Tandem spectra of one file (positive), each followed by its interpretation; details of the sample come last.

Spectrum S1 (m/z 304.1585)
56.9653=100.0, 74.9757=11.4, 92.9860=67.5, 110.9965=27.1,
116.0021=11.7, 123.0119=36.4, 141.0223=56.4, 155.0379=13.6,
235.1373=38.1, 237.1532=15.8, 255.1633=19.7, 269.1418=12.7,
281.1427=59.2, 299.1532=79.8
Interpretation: No confident match or formula. Eluted at 412 s.

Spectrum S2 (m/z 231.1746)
81.0700=7.6 "C6H9+", 91.0541=9.1 "C7H7+", 95.0856=9.7 "C7H11+", 105.0701=7.3 "C8H9+",
119.0856=12.6 "C9H11+", 121.1011=7.5 "C9H13+", 133.1011=15.7 "C10H13+ (C6H10O lost)", 147.1170=12.9 "C11H15+ (C5H8O lost)",
157.1014=7.6 "C12H13+ (C4H10O lost)", 161.1321=8.9 "C12H17+ (C4H6O lost)", 171.1171=11.8 "C13H15+ (C3H8O lost)", 203.1795=17.5 "C15H23+ (CO lost)",
213.1640=28.0 "C16H21+ (H2O lost)", 231.1746=100.0 "precursor"
Interpretation: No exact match. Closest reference: FA 18:3 ([M+H-H2O]+ 261.2213), shifted by -30.0470 (-C2H6). 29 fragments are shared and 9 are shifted. Ion formula C16H23O+. The link is tentative. Eluted at 413 s.

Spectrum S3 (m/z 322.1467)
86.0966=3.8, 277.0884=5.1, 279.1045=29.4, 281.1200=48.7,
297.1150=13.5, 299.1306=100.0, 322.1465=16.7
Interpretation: Unknown. Eluted at 415 s.

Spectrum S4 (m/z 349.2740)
71.0859=2.4, 81.0701=2.4, 95.0856=2.5, 109.0649=3.1 "C7H9O+",
123.0805=10.4 "C8H11O+", 179.1432=67.0 "C12H19O+", 293.2114=6.1 "C18H29O3+ (C4H8 lost)", 331.2637=4.6 "C22H35O2+ (H2O lost)",
349.2742=100.0 "precursor"
Interpretation: The ion is C22H37O3+. Eluted at 416 s.

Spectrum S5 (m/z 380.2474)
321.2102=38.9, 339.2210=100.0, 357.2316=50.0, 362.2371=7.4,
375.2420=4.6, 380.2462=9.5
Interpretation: Unknown. Eluted at 418 s.

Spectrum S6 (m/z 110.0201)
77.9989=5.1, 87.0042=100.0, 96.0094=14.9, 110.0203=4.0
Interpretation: Unassigned. Eluted at 419 s.

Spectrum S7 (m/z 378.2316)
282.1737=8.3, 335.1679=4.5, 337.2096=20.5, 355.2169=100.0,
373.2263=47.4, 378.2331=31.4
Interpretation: No confident match or formula. Eluted at 421 s.

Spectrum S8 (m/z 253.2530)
57.0704=100.0 "C4H9+", 67.0546=24.0 "C5H7+", 69.0703=26.5 "C5H9+", 71.0859=51.9 "C5H11+",
81.0701=41.3 "C6H9+", 83.0857=24.8 "C6H11+", 85.1012=18.0 "C6H13+", 95.0856=47.5 "C7H11+",
97.1013=20.9 "C7H13+", 99.0805=28.9 "C6H11O+", 109.1013=37.1 "C8H13+", 123.1169=21.0 "C9H15+",
127.1118=28.4 "C8H15O+", 253.2526=21.0 "precursor"
Interpretation: The ion is C17H33O+. Class: Fatty Acyls. Eluted at 425 s.

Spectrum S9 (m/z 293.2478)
57.0704=79.4 "C4H9+", 67.0546=40.7 "C5H7+", 71.0859=84.4 "C5H11+", 81.0701=63.6 "C6H9+",
91.0544=20.0 "C7H7+", 95.0856=31.7 "C7H11+", 109.1013=20.6 "C8H13+", 119.0856=100.0 "C9H11+",
123.1169=29.1 "C9H15+", 135.1168=47.8 "C10H15+", 141.1275=87.1 "C9H17O+", 209.1902=55.5 "C14H25O+ (C5H8O lost)",
275.2369=37.9 "C19H31O+ (H2O lost)", 293.2479=44.0 "precursor"
Interpretation: The ion is C19H33O2+. Eluted at 427 s.

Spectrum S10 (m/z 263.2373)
57.0704=23.1 "C4H9+", 67.0546=38.5 "C5H7+", 81.0701=64.9 "C6H9+", 93.0700=24.2 "C7H9+",
95.0856=73.0 "C7H11+", 107.0857=20.1 "C8H11+", 109.1013=53.2 "C8H13+", 119.0856=21.1 "C9H11+",
121.1013=25.6 "C9H13+", 123.1169=24.5 "C9H15+", 133.1013=26.3 "C10H13+", 147.1170=22.9 "C11H15+",
245.2266=61.5 "C18H29+ (H2O lost)", 263.2372=100.0 "precursor"
Interpretation: The ion is C18H31O+. Class: Fatty Acyls. Eluted at 427 s.

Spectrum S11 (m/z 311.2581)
57.0704=85.0 "C4H9+", 67.0546=38.1 "C5H7+", 71.0859=88.7 "C5H11+", 81.0701=54.7 "C6H9+",
95.0857=25.9 "C7H11+", 119.0856=80.0 "C9H11+", 123.1167=24.9 "C9H15+", 135.1169=63.2 "C10H15+",
141.1275=100.0 "C9H17O+", 209.1901=33.7, 257.2270=20.9 "C19H29+ (3 H2O lost)", 275.2374=40.7 "C19H31O+ (2 H2O lost)",
293.2478=63.2 "C19H33O2+ (H2O lost)", 311.2576=37.8 "precursor"
Interpretation: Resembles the [M+H-H2O]+ spectrum of 8-hydroxy-8-(3-octyloxiran-2-yl)octanoic acid (CCCCCCCCC1OC1C(O)CCCCCCC(=O)O, m/z 297.2424); the precursor differs by +CH2. 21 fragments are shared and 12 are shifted. Ion formula C19H35O3+. The link is tentative. Eluted at 428 s.

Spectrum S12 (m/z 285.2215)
95.0853=5.0 "C7H11+", 129.0703=4.9 "C10H9+", 131.0854=7.5 "C10H11+", 145.1016=7.0 "C11H13+",
157.1009=5.5 "C12H13+", 159.1172=7.4 "C12H15+", 171.1171=5.6 "C13H15+", 183.1175=5.9 "C14H15+",
185.1320=8.5 "C14H17+", 197.1329=6.8 "C15H17+ (C5H12O lost)", 201.1640=12.0 "C15H21+ (C5H8O lost)", 241.1951=7.4 "C18H25+ (C2H4O lost)",
267.2107=51.2 "C20H27+ (H2O lost)", 285.2214=100.0 "precursor"
Interpretation: The ion is C20H29O+. Eluted at 444 s.

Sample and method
Species named by the depositors: Bacteria
MS platform: Q Exactive
Preparation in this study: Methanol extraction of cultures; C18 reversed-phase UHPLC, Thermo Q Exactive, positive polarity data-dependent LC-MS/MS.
Run details: strain: JB182
Study: Cheese culture extracts 20190516
Accession: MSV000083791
